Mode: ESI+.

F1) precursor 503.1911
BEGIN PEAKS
#1 105.031 4
#2 149.058 100 C9H9O2+
#3 150.061 9
#4 163.076 2
#5 193.085 26 C11H13O3+
#6 293.103 7 C15H17O6+
#7 337.129 14 C17H21O7+ (C9H10O3 lost)
#8 342.087 4
#9 371.194 2
#10 501.289 3
END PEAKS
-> Likely formula C26H30O10 ([M+H]+, ion C26H31O10+). Confidence 0.97. It comes off at 255 s.
Chance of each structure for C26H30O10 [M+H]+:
- O=C(CCC(=O)OCCOCCOC(=O)c1ccccc1)OCCOCCOC(=O)c1ccccc1 (in silico), p=0.22
- not listed, p=0.78

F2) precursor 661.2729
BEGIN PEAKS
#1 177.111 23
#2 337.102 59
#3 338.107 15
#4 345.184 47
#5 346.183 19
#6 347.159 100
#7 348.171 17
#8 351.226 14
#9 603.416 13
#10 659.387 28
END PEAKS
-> Not annotated. It comes off at 267 s.

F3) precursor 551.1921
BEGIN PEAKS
#1 105.030 4
#2 149.058 100 C9H9O2+
#3 150.061 9
#4 163.074 3
#5 193.085 33 C11H13O3+
#6 194.090 4
#7 341.102 7 C19H17O6+
#8 385.126 2
#9 548.377 4
#10 549.377 3
END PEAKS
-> Likely formula C30H30O10 ([M+H]+, ion C30H31O10+). Confidence 0.98. It comes off at 271 s.
Chance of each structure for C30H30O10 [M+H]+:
- O=C(OCCOCCOC(=O)c1ccccc1C(=O)OCCOCCOC(=O)c1ccccc1)c1ccccc1 (in silico), p=0.22
- not listed, p=0.78

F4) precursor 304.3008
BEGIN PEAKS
#1 91.051 5
#2 212.237 14 C14H30N+ (C7H8 lost)
#3 213.239 2
#4 304.301 100 C21H38N+ precursor
END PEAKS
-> Benzododecinium, CCCCCCCCCCCC[N+](C)(C)Cc1ccccc1 or a close isomer (C21H38N, [M]+). Confidence 0.94. It comes off at 273 s.
Chance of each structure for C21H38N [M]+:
- Benzododecinium, CCCCCCCCCCCC[N+](C)(C)Cc1ccccc1, p=0.94
- not listed, p=0.06

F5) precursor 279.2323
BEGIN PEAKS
#1 95.079 11
#2 107.081 9
#3 109.099 19 C8H13+ (C10H18O2 lost)
#4 135.115 12 C10H15+ (C8H16O2 lost)
#5 153.125 60 C10H17O+ (C8H14O lost)
#6 233.227 23 C17H29+ (CH2O2 lost)
#7 243.213 10
#8 251.238 11 C17H31O+ (CO lost)
#9 261.223 18
#10 279.232 100 C18H31O2+ precursor
END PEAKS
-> The ion is C18H31O2+. Confidence 1.00. It comes off at 285 s.

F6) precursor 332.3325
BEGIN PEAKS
#1 85.098 1
#2 89.056 2
#3 91.050 1
#4 133.088 1
#5 139.102 1
#6 149.056 2
#7 151.097 4
#8 240.268 15 C16H34N+ (C7H8 lost)
#9 241.270 5
#10 332.333 100 C23H42N+ precursor
END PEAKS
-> Benzyl-dimethyl-tetradecylammonium, CCCCCCCCCCCCCC[N+](C)(C)Cc1ccccc1 or a close isomer (C23H42N, [M]+). Confidence 0.93. It comes off at 305 s.
Chance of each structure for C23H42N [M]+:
- Benzyl-dimethyl-tetradecylammonium, CCCCCCCCCCCCCC[N+](C)(C)Cc1ccccc1, p=0.93
- not listed, p=0.07

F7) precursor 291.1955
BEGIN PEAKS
#1 133.063 6 C9H9O+ (piece *C=Cc1ccc(OC)cc1)
#2 161.058 100 C10H9O2+ (piece *C(=O)C=Cc1ccc(OC)cc1)
#3 162.061 11
#4 179.069 70 C10H11O3+ (piece *OC(=O)C=Cc1ccc(OC)cc1)
#5 180.072 7
END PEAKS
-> Octinoxate, C18H26O3, [M+H]+, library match (level 2). SMILES CCCCC(CC)COC(=O)C=Cc1ccc(OC)cc1. It comes off at 312 s.

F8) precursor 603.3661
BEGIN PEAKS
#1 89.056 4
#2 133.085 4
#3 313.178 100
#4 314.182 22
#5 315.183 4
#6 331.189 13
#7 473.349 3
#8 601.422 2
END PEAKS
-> The ion is C36H52NaO6+. Confidence 0.99. It comes off at 314 s.

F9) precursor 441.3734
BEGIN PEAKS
#1 123.113 12
#2 191.177 14 C14H23+
#3 205.195 16 C15H25+
#4 219.172 15 C15H23O+
#5 231.209 15 C17H27+
#6 235.168 22 C15H23O2+
#7 405.350 53 C30H45+ (2 H2O lost)
#8 423.362 100 C30H47O+ (H2O lost)
#9 424.368 23
#10 441.374 81 C30H49O2+ precursor
END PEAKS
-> The ion is C30H49O2+. Confidence 1.00. It comes off at 330 s.

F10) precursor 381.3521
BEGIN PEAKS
#1 81.066 7
#2 133.099 9 C10H13+
#3 145.099 19 C11H13+
#4 147.115 7 C11H15+
#5 159.115 19 C12H15+
#6 161.131 9 C12H17+
#7 173.132 6 C13H17+
#8 199.145 5 C15H19+ (C13H26 lost)
#9 213.164 5 C16H21+ (C12H24 lost)
#10 381.351 100 C28H45+ precursor
END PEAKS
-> The ion is C28H45+. Likely class: Steroids and steroid derivatives. Confidence 0.95. It comes off at 352 s.

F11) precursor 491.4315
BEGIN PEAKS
#1 85.097 13
#2 89.056 69
#3 133.084 89
#4 151.095 9 C6H15O4+
#5 177.112 22
#6 239.149 56 C10H23O6+
#7 240.154 6
#8 253.287 6 C18H37+
#9 341.342 7 C22H45O2+ (C6H14O4 lost)
#10 491.431 100 C28H59O6+ precursor
END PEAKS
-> Likely formula C28H58O6 ([M+H]+, ion C28H59O6+). Likely class: Organooxygen compounds. Confidence 0.99. It comes off at 366 s.
Chance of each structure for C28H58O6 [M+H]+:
- 2-[2-[2-[2-(2-octadecoxyethoxy)ethoxy]ethoxy]ethoxy]ethanol, CCCCCCCCCCCCCCCCCCOCCOCCOCCOCCOCCO, p=0.46
- not listed, p=0.54

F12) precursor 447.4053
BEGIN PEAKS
#1 85.097 8
#2 89.056 55
#3 107.067 6
#4 133.084 44
#5 151.094 10 C6H15O4+
#6 177.110 17
#7 195.122 81 C8H19O5+
#8 196.128 6
#9 341.339 4 C22H45O2+ (C4H10O3 lost)
#10 447.406 100 C26H55O5+ precursor
END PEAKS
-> Likely formula C26H54O5 ([M+H]+, ion C26H55O5+). Confidence 0.96. It comes off at 367 s.
Chance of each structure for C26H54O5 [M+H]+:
- 2-[2-[2-(2-octadecoxyethoxy)ethoxy]ethoxy]ethanol, CCCCCCCCCCCCCCCCCCOCCOCCOCCOCCO, p=0.49
- not listed, p=0.51

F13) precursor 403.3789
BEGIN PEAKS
#1 85.098 7
#2 89.055 56
#3 107.067 3
#4 111.115 4
#5 113.133 4
#6 133.084 30
#7 151.095 100 C6H15O4+
#8 152.099 5
#9 163.073 3
#10 403.377 25 C24H51O4+ precursor
END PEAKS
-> Likely formula C24H50O4 ([M+H]+, ion C24H51O4+). Confidence 0.96. It comes off at 368 s.
Chance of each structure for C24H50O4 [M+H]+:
- 2-[2-(2-octadecoxyethoxy)ethoxy]ethanol, CCCCCCCCCCCCCCCCCCOCCOCCOCCO, p=0.50
- not listed, p=0.50

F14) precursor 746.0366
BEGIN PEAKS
#1 99.076 54
#2 101.094 25
#3 115.109 38
#4 117.087 100
#5 157.122 29 C9H17O2+
#6 173.153 89
#7 175.134 57
#8 214.158 34
#9 233.180 54
#10 309.278 48
END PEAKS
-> Level 4: C23H21BrFN9O14 | [M+H]+. It comes off at 432 s.

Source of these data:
Organism or sample type: Homo sapiens
Acquired on: maXis
Clinical group: healthy
Material: skin
Data set: DrugMetabolism
